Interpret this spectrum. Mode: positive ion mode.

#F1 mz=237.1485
67.0550  40.21 C5H7+
69.0707  28.20 C5H9+
71.0499  54.98 C4H7O+
79.0549  56.40 C6H7+
81.0706  100.00 C6H9+
91.0548  25.81 C7H7+
93.0704  39.70 C7H9+
95.0496  20.30 C6H7O+
95.0861  33.30 C7H11+
107.0495  20.40 C7H7O+
107.0861  49.90 C8H11+
109.0653  46.80 C7H9O+
113.0600  35.69 C6H9O2+
121.0651  20.20 C8H9O+
121.1012  23.10 C9H13+
131.0859  26.39 C10H11+
135.0804  23.00 C9H11O+
149.0235  96.68
192.0656  41.21
193.0495  62.01
219.1381  66.89 C14H19O2+ (loss of H2O)
237.1476  61.38 C14H21O3+ (precursor)
Identity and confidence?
Ion formula C14H21O3+; adduct and structure open. Estimated probability 0.99. Collision energy 27.5.

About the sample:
Species named by the depositors: Raphanus sativus
Mass spectrometer: Q Exactive
Dataset: Reference metabolome of Raphanus sativus, several tissues, redundant spectra removed
